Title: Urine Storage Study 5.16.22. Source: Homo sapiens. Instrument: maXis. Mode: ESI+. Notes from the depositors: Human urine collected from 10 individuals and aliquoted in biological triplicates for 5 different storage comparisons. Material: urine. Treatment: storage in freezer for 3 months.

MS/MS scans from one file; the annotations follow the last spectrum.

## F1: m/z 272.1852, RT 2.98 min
272.1848 197 C14H26NO4+ (precursor)
227.1158 25
226.0848 24
214.1119 19
213.1119 125 C11H17O4+ (loss of C3H9N)
175.1092 25
167.0811 18
155.0821 26
147.0766 17
145.1000 34
144.1023 56
135.0810 19
133.0956 18
133.0680 22
131.0534 18
130.0492 21
129.0871 35
128.1052 16
119.0846 27
111.0794 23
105.0695 24
98.0962 49 C6H12N+
91.0545 20
86.0322 32
85.0280 999 C4H5O2+
84.0449 27
83.0844 71 C6H11+
81.0673 16
## F2: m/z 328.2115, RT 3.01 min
328.2119 368 C17H30NO5+ (precursor)
326.1970 78
326.1339 54
269.1370 52 C14H21O5+ (loss of C3H9N)
251.1246 56
191.0680 59
167.1049 236 C10H15O2+
165.0906 100 C10H13O2+
163.0694 65
153.0890 128
149.0945 241 C10H13O+
147.1149 76
144.1011 177 C7H14NO2+
139.1117 136 C9H15O+
137.0949 89 C9H13O+
135.0777 58
133.0998 89 C10H13+
131.0848 99 C10H11+
125.0942 101
121.1007 119 C9H13+
119.0828 77
109.1003 319 C8H13+
107.0850 191 C8H11+
105.0688 159 C8H9+
95.0846 85 C7H11+
93.0688 104 C7H9+
85.0279 999 C4H5O2+
79.0545 69 C6H7+
## F3: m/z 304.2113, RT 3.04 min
304.2098 370 C15H30NO5+ (precursor)
245.1384 55 C12H21O5+ (loss of C3H9N)
215.1081 48
159.1175 59
158.0596 123
157.1014 65 C12H13+
157.0643 44 C11H9O+
145.1039 81
145.0485 86 C6H9O4+
144.1007 123 C7H14NO2+
143.1155 66
135.0800 44 C9H11O+
133.0998 51 C10H13+
132.0991 46
130.0636 76 C9H8N+
129.0696 46 C10H9+
125.0965 84 C8H13O+
121.1002 44 C9H13+
121.0633 63 C8H9O+
119.0852 57 C9H11+
117.0705 47
107.0838 53
107.0498 44
105.0676 64
103.0387 60 C4H7O3+
86.0948 44
86.0299 58
85.0281 999 C4H5O2+
## F4: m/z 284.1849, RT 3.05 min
284.1846 108 C15H26NO4+ (precursor)
239.1785 81
225.1102 94 C12H17O4+ (loss of C3H9N)
205.0841 93
187.1089 66
185.0931 75
183.1171 82 C14H15+
180.0752 66
169.1005 72 C13H13+
163.0726 65
159.1138 72
144.1017 145 C7H14NO2+
143.0824 101
131.0845 114 C10H11+
130.0642 153 C9H8N+
129.0676 69
123.0782 90
121.0996 86 C9H13+
119.0842 67 C9H11+
117.0696 117 C9H9+
107.0833 74
105.0698 129 C8H9+
105.0438 65
101.0590 94 C5H9O2+
95.0847 191 C7H11+
93.0702 102 C7H9+
85.0280 999 C4H5O2+
79.0540 65 C6H7+
## F5: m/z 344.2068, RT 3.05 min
344.2066 493 C17H30NO6+ (precursor)
285.1314 115 C14H21O6+ (loss of C3H9N)
267.1202 116 C14H19O5+ (loss of C3H11NO)
239.1271 473 C13H19O4+
169.0885 108 C12H11N+•
167.1162 669
167.0701 120 C9H11O3+
165.0904 374 C10H13O2+
161.0938 73
155.1048 102
151.0749 185 C9H11O2+
150.0907 82 C9H12NO+
147.1173 112
147.0795 321 C10H11O+
144.1017 276 C7H14NO2+
138.0983 109
137.0947 637 C9H13O+
135.0783 109
131.0832 90
125.0690 132
123.0790 73 C8H11O+
119.0836 393
109.1004 224 C8H13+
105.0692 109 C8H9+
95.0855 481 C7H11+
93.0664 119
91.0535 95 C7H7+
85.0275 999 C4H5O2+
## F6: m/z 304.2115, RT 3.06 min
304.2115 287 C15H30NO5+ (precursor)
243.1092 34
227.1263 69 C12H19O4+ (loss of C3H11NO)
191.1050 58 C12H15O2+
177.1277 29
171.1133 30
169.1018 36
161.0974 39
159.1178 38
158.1173 29
158.0598 45
153.0534 32
147.0814 34
145.1014 61 C11H13+
145.0499 70 C6H9O4+
144.1009 112 C7H14NO2+
131.0849 46 C10H11+
131.0468 31
129.0701 30
125.0966 59
119.0831 33
107.0480 41 C7H7O+
105.0685 31
95.0860 30
86.0306 37
85.0279 999 C4H5O2+
83.0845 29
72.0790 28
## F7: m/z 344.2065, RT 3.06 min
344.2075 367 C17H30NO6+ (precursor)
285.1292 89
267.1195 82
240.1315 74
239.1267 505 C13H19O4+
197.0784 99
168.1210 129
167.1161 999
165.0897 229 C10H13O2+
153.0912 89 C9H13O2+
151.0745 85 C9H11O2+
147.1160 84 C11H15+
147.0798 207 C10H11O+
144.1009 167 C7H14NO2+
141.0156 78
137.0948 460 C9H13O+
133.1004 78 C10H13+
131.0839 82 C10H11+
125.0697 200
123.1163 101 C9H15+
119.0843 297 C9H11+
109.1013 186 C8H13+
107.0842 85 C8H11+
105.0687 98 C8H9+
95.0850 408 C7H11+
93.0707 84
91.0535 116 C7H7+
85.0276 789 C4H5O2+
## F8: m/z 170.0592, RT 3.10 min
170.0594 178 C11H8NO+ (precursor)
142.0648 171 C10H8N+ (loss of CO)
128.0604 64
123.0816 56
115.0537 999 C9H7+ (loss of C2HNO)
105.0691 63
95.0106 43
79.0539 44

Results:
F1 (272.1852): Fragments are those of a acylcarnitine. Mass fits CAR 7:1, C14H25NO4, as [M+H]+.
F2 (328.2115): Lipid: CAR 10:2;O (C17H29NO5, [M+H]+).
F3 (304.2113): acylcarnitine; CAR 8:0;O; C15H29NO5; [M+H]+.
F4 (284.1849): Lipid: CAR 8:2 (C15H25NO4, [M+H]+).
F5 (344.2068): [M+H]+ of CAR 10:2;O2, C17H29NO6 (rule-based lipid annotation).
F6 (304.2115): CAR 8:0;O, C15H29NO5, [M+H]+; acylcarnitine by its class-specific fragments.
F7 (344.2065): Lipid: CAR 10:2;O2 (C17H29NO6, [M+H]+).
F8 (170.0592): Composition C11H8NO+; not identified further.
Candidates for C11H9NO2 [M+H-H2O]+, with the chance of each: Indoleacrylic acid, O=C(O)C=Cc1c[nH]c2ccccc12, p=0.30 | 3-amino-2-naphthoic acid, Nc1cc2ccccc2cc1C(=O)O, p=0.05 | other, p=0.65
